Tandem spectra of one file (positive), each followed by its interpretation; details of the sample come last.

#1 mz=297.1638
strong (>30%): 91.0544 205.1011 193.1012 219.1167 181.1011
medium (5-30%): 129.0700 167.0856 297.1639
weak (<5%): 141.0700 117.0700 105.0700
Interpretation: Composition C23H21+; not identified further. Estimated probability 0.94. RT 13.2 min.
Peak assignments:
  91.0544 C7H7+
  117.0700 C9H9+
  129.0700 C10H9+
  141.0700 C11H9+
  167.0856 C13H11+
  181.1011 C14H13+
  193.1012 C15H13+
  205.1011 C16H13+ (loss of C7H8)
  219.1167 C17H15+ (loss of C6H6)
  297.1639 C23H21+ (precursor)

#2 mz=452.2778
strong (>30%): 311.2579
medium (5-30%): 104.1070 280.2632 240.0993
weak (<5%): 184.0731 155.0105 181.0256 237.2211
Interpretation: LPE 16:1, C21H42NO7P, [M+H]+; lysophosphatidylethanolamine by its class-specific fragments. Double-bond position and branching are not determined. RT 13.9 min.
Peak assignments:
  155.0105 C3H8O5P+
  240.0993 C8H19NO5P+
  280.2632 C18H34NO+
  311.2579 C19H35O3+

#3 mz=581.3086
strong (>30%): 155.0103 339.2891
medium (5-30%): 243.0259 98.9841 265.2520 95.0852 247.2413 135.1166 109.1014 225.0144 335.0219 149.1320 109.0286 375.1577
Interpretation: Ion C27H50O11P+, likely [M+H-H2O]+ of C27H51O12P; structure open. Likely class: Glycerophospholipids. Estimated probability 0.95. RT 14.0 min.
Peak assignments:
  95.0852 C7H11+
  98.9841 H4O4P+
  109.0286 C6H5O2+
  109.1014 C8H13+
  135.1166 C10H15+
  149.1320 C11H17+
  155.0103 C3H8O5P+
  243.0259 C6H12O8P+
  247.2413 C18H31+
  265.2520 C18H33O+
  339.2891 C21H39O3+
  375.1577 C17H28O7P+

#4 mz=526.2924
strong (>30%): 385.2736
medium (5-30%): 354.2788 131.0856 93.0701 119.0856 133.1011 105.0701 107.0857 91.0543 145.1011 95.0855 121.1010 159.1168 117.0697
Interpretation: [M+H]+ of LPE 22:6, C27H44NO7P (rule-based lipid annotation). Double-bond position and branching are not determined. RT 14.7 min.
Peak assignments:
  91.0543 C7H7+
  93.0701 C7H9+
  95.0855 C7H11+
  105.0701 C8H9+
  107.0857 C8H11+
  117.0697 C9H9+
  119.0856 C9H11+
  121.1010 C9H13+
  131.0856 C10H11+
  133.1011 C10H13+
  145.1011 C11H13+
  159.1168 C12H15+
  354.2788 C24H36NO+
  385.2736 C25H37O3+

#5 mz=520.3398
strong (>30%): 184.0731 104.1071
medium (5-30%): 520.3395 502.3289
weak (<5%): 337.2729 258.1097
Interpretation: Level 3: LPC 18:2 | C26H50NO7P | [M+H]+. Double-bond position and branching are not determined. RT 14.8 min.
Peak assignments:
  104.1071 C5H14NO+
  184.0731 C5H15NO4P+
  502.3289 C26H49NO6P+ (loss of H2O)
  520.3395 C26H51NO7P+ (precursor)

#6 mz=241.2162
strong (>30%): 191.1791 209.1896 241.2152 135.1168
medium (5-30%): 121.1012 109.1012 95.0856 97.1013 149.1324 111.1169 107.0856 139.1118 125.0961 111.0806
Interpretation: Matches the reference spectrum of FA 14:1 methyl ester: C15H28O2, ion [M+H]+. Compound class: fatty acid ester. RT 14.9 min.
Peak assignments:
  95.0856 C7H11+
  97.1013 C7H13+
  107.0856 C8H11+
  109.1012 C8H13+
  111.0806 C7H11O+
  111.1169 C8H15+
  121.1012 C9H13+
  125.0961 C8H13O+
  139.1118 C9H15O+
  191.1791 C14H23+ (loss of CH6O2)
  209.1896 C14H25O+ (loss of CH4O)
  241.2152 C15H29O2+ (precursor)

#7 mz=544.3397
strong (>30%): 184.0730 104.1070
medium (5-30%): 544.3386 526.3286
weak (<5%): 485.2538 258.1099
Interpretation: LPC 20:4, C28H50NO7P, [M+H]+; lysophosphatidylcholine by its class-specific fragments. RT 15.0 min.
Peak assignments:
  104.1070 C5H14NO+
  184.0730 C5H15NO4P+
  526.3286 C28H49NO6P+ (loss of H2O)
  544.3386 C28H51NO7P+ (precursor)

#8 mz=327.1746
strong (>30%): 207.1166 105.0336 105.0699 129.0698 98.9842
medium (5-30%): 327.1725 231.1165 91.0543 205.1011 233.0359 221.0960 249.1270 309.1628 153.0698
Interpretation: Best ion formula, uncertain: C24H23O+. Estimated probability 0.78. RT 15.3 min.
Peak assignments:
  91.0543 C7H7+
  105.0336 C7H5O+
  105.0699 C8H9+
  129.0698 C10H9+
  153.0698 C12H9+
  205.1011 C16H13+
  207.1166 C16H15+
  221.0960 C16H13O+
  231.1165 C18H15+ (loss of C6H8O)
  249.1270 C18H17O+ (loss of C6H6)
  309.1628 C24H21+ (loss of H2O)
  327.1725 C24H23O+ (precursor)

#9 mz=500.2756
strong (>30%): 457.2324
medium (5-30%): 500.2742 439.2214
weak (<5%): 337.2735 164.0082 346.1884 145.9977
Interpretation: Lipid LPE 18:2 (C23H44NO7P, [M+Na]+); chains and positions are not fixed. Estimated probability 0.94. RT 15.4 min.
Peak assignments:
  439.2214 C21H37NaO6P+ (loss of C2H7NO)
  457.2324 C21H39NaO7P+ (loss of C2H5N)
  500.2742 C23H44NNaO7P+ (precursor)

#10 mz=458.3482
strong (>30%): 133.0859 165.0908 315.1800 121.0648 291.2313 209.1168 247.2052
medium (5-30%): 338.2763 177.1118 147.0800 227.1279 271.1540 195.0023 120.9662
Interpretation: Ion C25H48NO6+, likely [M+NH4]+ of C25H44O6; structure open. Likely class: Benzene and substituted derivatives. Estimated probability 1.00. RT 15.6 min.
Possible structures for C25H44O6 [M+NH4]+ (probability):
  CCCCCCC(C)(C)c1ccc(OCCOCCOCCOCCOCCO)cc1 43%
  CCCCCCCCCc1ccc(OCCOCCOCCOCCOCCO)cc1 11%
  CCCCCC(C)(CC)c1ccc(OCCOCCOCCOCCOCCO)cc1 4%
  CCC(C)CCC(CC)c1ccc(OCCOCCOCCOCCOCCO)cc1 4%
  something else 38%
Peak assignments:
  121.0648 C8H9O+
  147.0800 C10H11O+
  165.0908 C10H13O2+
  209.1168 C12H17O3+
  227.1279 C12H19O4+
  247.2052 C17H27O+
  271.1540 C14H23O5+
  315.1800 C16H27O6+

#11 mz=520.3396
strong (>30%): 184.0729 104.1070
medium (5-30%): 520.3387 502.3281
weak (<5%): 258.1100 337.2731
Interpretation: lysophosphatidylcholine; LPC 18:2; C26H50NO7P; [M+H]+. The chain is known only by its carbons and double bonds. RT 16.0 min.
Peak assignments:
  104.1070 C5H14NO+
  184.0729 C5H15NO4P+
  502.3281 C26H49NO6P+ (loss of H2O)
  520.3387 C26H51NO7P+ (precursor)

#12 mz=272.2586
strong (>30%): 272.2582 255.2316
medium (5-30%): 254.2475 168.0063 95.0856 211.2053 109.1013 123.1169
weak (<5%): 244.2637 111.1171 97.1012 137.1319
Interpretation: C16H33NO2, [M+H]+: Myristoyl Ethanolamide or an isomer (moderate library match). CCCCCCCCCCCCCC(=O)NCCO The spectrum does not place double bonds or branches. Class: Organic nitrogen compounds / Organonitrogen compounds. RT 16.0 min.
Peak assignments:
  95.0856 C7H11+
  97.1012 C7H13+
  109.1013 C8H13+
  111.1171 C8H15+
  123.1169 C9H15+
  211.2053 C14H27O+ (loss of C2H7NO)
  254.2475 C16H32NO+ (loss of H2O)
  255.2316 C16H31O2+ (loss of NH3)
  272.2582 C16H34NO2+ (precursor)

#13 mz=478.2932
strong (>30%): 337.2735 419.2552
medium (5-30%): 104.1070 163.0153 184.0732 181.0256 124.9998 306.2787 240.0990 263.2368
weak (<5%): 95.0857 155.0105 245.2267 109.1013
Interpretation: Composition C23H45NO7P+; not identified further. Likely class: Glycerophospholipids. Estimated probability 1.00. RT 16.3 min.
Peak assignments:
  95.0857 C7H11+
  104.1070 C5H14NO+
  124.9998 C2H6O4P+
  163.0153 C5H8O4P+
  181.0256 C5H10O5P+
  184.0732 C5H15NO4P+
  240.0990 C8H19NO5P+
  263.2368 C18H31O+
  306.2787 C20H36NO+
  337.2735 C21H37O3+
  419.2552 C21H40O6P+ (loss of C2H5NO)

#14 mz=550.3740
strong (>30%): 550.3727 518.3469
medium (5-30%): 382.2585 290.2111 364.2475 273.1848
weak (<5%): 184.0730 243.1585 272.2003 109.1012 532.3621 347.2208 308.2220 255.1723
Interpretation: Best ion formula, uncertain: C31H52NO7+. Estimated probability 0.79. RT 16.8 min.
Peak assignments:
  109.1012 C8H13+
  243.1585 C13H23O4+
  272.2003 C18H26NO+
  273.1848 C18H25O2+
  290.2111 C18H28NO2+
  347.2208 C21H31O4+
  364.2475 C21H34NO4+
  382.2585 C21H36NO5+
  518.3469 C30H48NO6+ (loss of CH4O)
  532.3621 C31H50NO6+ (loss of H2O)
  550.3727 C31H52NO7+ (precursor)

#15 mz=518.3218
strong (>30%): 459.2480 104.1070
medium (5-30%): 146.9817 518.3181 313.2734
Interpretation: Lipid LPC 16:0 (C24H50NO7P, [M+Na]+); chains and positions are not fixed. Estimated probability 0.97. RT 17.1 min.
Peak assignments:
  104.1070 C5H14NO+
  146.9817 C2H5NaO4P+
  313.2734 C19H37O3+
  459.2480 C21H41NaO7P+ (loss of C3H9N)
  518.3181 C24H50NNaO7P+ (precursor)

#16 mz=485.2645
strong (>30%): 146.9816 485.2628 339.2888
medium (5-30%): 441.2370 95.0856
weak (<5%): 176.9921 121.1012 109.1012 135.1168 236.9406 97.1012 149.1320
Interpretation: Best ion formula, uncertain: C23H43NaO7P+. Estimated probability 0.61. RT 18.1 min.
Peak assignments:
  95.0856 C7H11+
  109.1012 C8H13+
  121.1012 C9H13+
  135.1168 C10H15+
  146.9816 C2H5NaO4P+
  176.9921 C3H7NaO5P+
  339.2888 C21H39O3+
  441.2370 C21H39NaO6P+ (loss of C2H4O)
  485.2628 C23H43NaO7P+ (precursor)

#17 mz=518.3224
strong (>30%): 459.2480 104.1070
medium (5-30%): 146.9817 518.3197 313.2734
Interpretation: Lipid LPC 16:0 (C24H50NO7P, [M+Na]+); chains and positions are not fixed. Estimated probability 0.97. RT 18.2 min.
Peak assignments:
  104.1070 C5H14NO+
  146.9817 C2H5NaO4P+
  313.2734 C19H37O3+
  459.2480 C21H41NaO7P+ (loss of C3H9N)
  518.3197 C24H50NNaO7P+ (precursor)

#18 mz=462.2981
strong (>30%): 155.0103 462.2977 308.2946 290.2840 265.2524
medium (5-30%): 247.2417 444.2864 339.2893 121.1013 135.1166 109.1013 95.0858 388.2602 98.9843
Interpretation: Best ion formula, uncertain: C23H45NO6P+. Another ion of the same compound would help confirm this. Estimated probability 0.60. RT 18.6 min.
Peak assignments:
  95.0858 C7H11+
  98.9843 H4O4P+
  109.1013 C8H13+
  121.1013 C9H13+
  135.1166 C10H15+
  155.0103 C3H8O5P+
  247.2417 C18H31+
  265.2524 C18H33O+
  290.2840 C20H36N+
  308.2946 C20H38NO+
  339.2893 C21H39O3+
  388.2602 C20H39NO4P+ (loss of C3H6O2)
  444.2864 C23H43NO5P+ (loss of H2O)
  462.2977 C23H45NO6P+ (precursor)

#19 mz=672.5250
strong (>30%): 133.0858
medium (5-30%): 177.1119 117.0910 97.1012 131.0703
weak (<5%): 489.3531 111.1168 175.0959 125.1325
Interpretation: Ion C34H74NO11+, likely [M+NH4]+ of C34H70O11; structure open. Likely class: Organooxygen compounds. Estimated probability 0.95. RT 20.7 min.
Possible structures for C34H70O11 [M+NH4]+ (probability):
  CCCCCCCCCCCCCCOCCOCCOCCOCCOCCOCCOCCOCCOCCOCCO 49%
  something else 51%
Peak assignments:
  97.1012 C7H13+
  111.1168 C8H15+
  117.0910 C6H13O2+
  131.0703 C6H11O3+
  133.0858 C6H13O3+
  177.1119 C8H17O4+

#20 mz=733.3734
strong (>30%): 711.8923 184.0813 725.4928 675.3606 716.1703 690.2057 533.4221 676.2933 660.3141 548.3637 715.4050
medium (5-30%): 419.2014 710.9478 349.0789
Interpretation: Unknown. RT 21.4 min.

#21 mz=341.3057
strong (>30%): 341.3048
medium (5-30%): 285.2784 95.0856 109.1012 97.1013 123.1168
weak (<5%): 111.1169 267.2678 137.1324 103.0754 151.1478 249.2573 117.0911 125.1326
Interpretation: Composition C21H41O3+; not identified further. Likely class: Glycerolipids. Estimated probability 1.00. RT 21.7 min.
Peak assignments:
  95.0856 C7H11+
  97.1013 C7H13+
  103.0754 C5H11O2+
  109.1012 C8H13+
  111.1169 C8H15+
  117.0911 C6H13O2+
  123.1168 C9H15+
  125.1326 C9H17+
  137.1324 C10H17+
  151.1478 C11H19+
  249.2573 C18H33+ (loss of C3H8O3)
  267.2678 C18H35O+ (loss of C3H6O2)
  285.2784 C18H37O2+ (loss of C3H4O)
  341.3048 C21H41O3+ (precursor)

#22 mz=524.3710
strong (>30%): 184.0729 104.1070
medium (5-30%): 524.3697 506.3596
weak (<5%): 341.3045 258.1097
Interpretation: [M+H]+ of LPC 18:0, C26H54NO7P (rule-based lipid annotation). Branching and the place of the chain on the backbone are not determined. RT 22.4 min.
Peak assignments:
  104.1070 C5H14NO+
  184.0729 C5H15NO4P+
  506.3596 C26H53NO6P+ (loss of H2O)
  524.3697 C26H55NO7P+ (precursor)

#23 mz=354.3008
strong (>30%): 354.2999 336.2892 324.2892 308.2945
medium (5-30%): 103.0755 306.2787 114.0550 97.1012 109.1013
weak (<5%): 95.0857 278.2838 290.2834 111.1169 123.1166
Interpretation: Composition C21H40NO3+; not identified further. Estimated probability 0.99. RT 22.4 min.
Peak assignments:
  95.0857 C7H11+
  97.1012 C7H13+
  103.0755 C5H11O2+
  109.1013 C8H13+
  111.1169 C8H15+
  114.0550 C5H8NO2+
  278.2838 C19H36N+ (loss of C2H4O3)
  290.2834 C20H36N+ (loss of CH2O2 + H2O)
  306.2787 C20H36NO+ (loss of CH4O2)
  308.2945 C20H38NO+ (loss of CH2O2)
  324.2892 C20H38NO2+ (loss of CH2O)
  336.2892 C21H38NO2+ (loss of H2O)
  354.2999 C21H40NO3+ (precursor)

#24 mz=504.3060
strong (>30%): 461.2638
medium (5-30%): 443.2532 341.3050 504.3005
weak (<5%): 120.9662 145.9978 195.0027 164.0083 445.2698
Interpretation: C23H48NO7P, seen as [M+Na]+: LPE 18:0. Class: lysophosphatidylethanolamine. RT 22.5 min.
Peak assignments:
  145.9978 C2H6NNaO3P+
  164.0083 C2H8NNaO4P+
  195.0027 C3H9NaO6P+
  341.3050 C21H41O3+
  443.2532 C21H41NaO6P+ (loss of C2H7NO)
  461.2638 C21H43NaO7P+ (loss of C2H5N)
  504.3005 C23H48NNaO7P+ (precursor)

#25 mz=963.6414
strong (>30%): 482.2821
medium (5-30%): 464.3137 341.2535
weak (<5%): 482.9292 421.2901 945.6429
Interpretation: Composition C46H97N2O14P2+; not identified further. Estimated probability 1.00. RT 22.6 min.

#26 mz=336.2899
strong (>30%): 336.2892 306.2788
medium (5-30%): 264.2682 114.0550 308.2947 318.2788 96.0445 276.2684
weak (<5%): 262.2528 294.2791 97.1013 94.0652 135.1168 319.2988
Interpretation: Composition C21H38NO2+; not identified further. Estimated probability 0.96. RT 22.7 min.
Peak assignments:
  96.0445 C5H6NO+
  97.1013 C7H13+
  114.0550 C5H8NO2+
  262.2528 C18H32N+ (loss of C3H6O2)
  264.2682 C18H34N+ (loss of C3H4O2)
  276.2684 C19H34N+ (loss of C2H4O2)
  294.2791 C19H36NO+ (loss of C2H2O)
  306.2788 C20H36NO+ (loss of CH2O)
  308.2947 C20H38NO+ (loss of CO)
  318.2788 C21H36NO+ (loss of H2O)
  336.2892 C21H38NO2+ (precursor)

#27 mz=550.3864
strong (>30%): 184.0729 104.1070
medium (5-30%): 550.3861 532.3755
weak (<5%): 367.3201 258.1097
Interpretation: LPC 20:1, C28H56NO7P, [M+H]+; lysophosphatidylcholine by its class-specific fragments. RT 22.7 min.
Peak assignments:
  104.1070 C5H14NO+
  184.0729 C5H15NO4P+
  532.3755 C28H55NO6P+ (loss of H2O)
  550.3861 C28H57NO7P+ (precursor)

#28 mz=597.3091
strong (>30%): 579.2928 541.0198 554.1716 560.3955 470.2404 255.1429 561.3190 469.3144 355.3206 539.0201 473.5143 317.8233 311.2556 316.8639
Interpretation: No confident match or formula. RT 22.9 min.

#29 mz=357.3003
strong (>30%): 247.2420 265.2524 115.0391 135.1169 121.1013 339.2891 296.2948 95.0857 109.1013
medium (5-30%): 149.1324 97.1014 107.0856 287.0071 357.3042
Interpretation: Ion C21H41O4+, likely [M+H]+ of C21H40O4; structure open. Likely class: Glycerolipids. Estimated probability 0.98. RT 23.2 min.
Peak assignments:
  95.0857 C7H11+
  97.1014 C7H13+
  107.0856 C8H11+
  109.1013 C8H13+
  115.0391 C5H7O3+
  121.1013 C9H13+
  135.1169 C10H15+
  149.1324 C11H17+
  247.2420 C18H31+
  265.2524 C18H33O+ (loss of C3H8O3)
  339.2891 C21H39O3+ (loss of H2O)

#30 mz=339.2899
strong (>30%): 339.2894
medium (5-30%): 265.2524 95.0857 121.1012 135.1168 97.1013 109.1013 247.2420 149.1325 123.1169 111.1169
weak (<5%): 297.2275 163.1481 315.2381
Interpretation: Lipid MG 18:1 (C21H40O4, [M+H-H2O]+), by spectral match. (monoacylglycerol). RT 23.4 min.
Peak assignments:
  95.0857 C7H11+
  97.1013 C7H13+
  109.1013 C8H13+
  111.1169 C8H15+
  121.1012 C9H13+
  123.1169 C9H15+
  135.1168 C10H15+
  149.1325 C11H17+
  163.1481 C12H19+
  247.2420 C18H31+ (loss of C3H8O3)
  265.2524 C18H33O+ (loss of C3H6O2)
  339.2894 C21H39O3+ (precursor)

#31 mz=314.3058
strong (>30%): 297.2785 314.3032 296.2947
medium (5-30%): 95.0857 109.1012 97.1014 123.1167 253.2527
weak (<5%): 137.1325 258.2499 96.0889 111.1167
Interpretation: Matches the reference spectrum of Heptadecanoyl Ethanolamide. Formula C19H39NO2, ion [M+H]+, structure CCCCCCCCCCCCCCCCC(=O)NCCO. Shorthand NAE 17:0. Chain isomers are possible. (Organic nitrogen compounds / Organonitrogen compounds). RT 23.6 min.
Peak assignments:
  95.0857 C7H11+
  97.1014 C7H13+
  109.1012 C8H13+
  111.1167 C8H15+
  123.1167 C9H15+
  253.2527 C17H33O+ (loss of C2H7NO)
  296.2947 C19H38NO+ (loss of H2O)
  297.2785 C19H37O2+ (loss of NH3)
  314.3032 C19H40NO2+ (precursor)

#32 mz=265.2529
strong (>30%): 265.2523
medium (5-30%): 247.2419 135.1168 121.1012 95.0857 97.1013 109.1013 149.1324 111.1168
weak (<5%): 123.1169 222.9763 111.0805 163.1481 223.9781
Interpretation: Composition C18H33O+; not identified further. Likely class: Fatty Acyls. Estimated probability 1.00. RT 24.0 min.
Peak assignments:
  95.0857 C7H11+
  97.1013 C7H13+
  109.1013 C8H13+
  111.0805 C7H11O+
  111.1168 C8H15+
  121.1012 C9H13+
  123.1169 C9H15+
  135.1168 C10H15+
  149.1324 C11H17+
  163.1481 C12H19+
  247.2419 C18H31+ (loss of H2O)
  265.2523 C18H33O+ (precursor)

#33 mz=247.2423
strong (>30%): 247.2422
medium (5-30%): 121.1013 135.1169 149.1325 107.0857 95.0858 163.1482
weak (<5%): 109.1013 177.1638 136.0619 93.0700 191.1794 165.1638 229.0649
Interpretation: Composition C18H31+; not identified further. Estimated probability 1.00. RT 24.0 min.
Peak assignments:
  93.0700 C7H9+
  95.0858 C7H11+
  107.0857 C8H11+
  109.1013 C8H13+
  121.1013 C9H13+
  135.1169 C10H15+
  149.1325 C11H17+ (loss of C7H14)
  163.1482 C12H19+ (loss of C6H12)
  165.1638 C12H21+ (loss of C6H10)
  177.1638 C13H21+ (loss of C5H10)
  191.1794 C14H23+ (loss of C4H8)
  247.2422 C18H31+ (precursor)

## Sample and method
Source: Homo sapiens
Instrument: LTQ Orbitrap Velos
Sample metadata: method: lipidomics LC-MS/MS, positive mode, C18 column, LTQ Orbitrap Velos; strain: Calu-3; extract: MPLEx chloroform/methanol, organic phase (lipids); time: 36 h; treatment: mock infection; material: cultured lung cells, lipid extract
Data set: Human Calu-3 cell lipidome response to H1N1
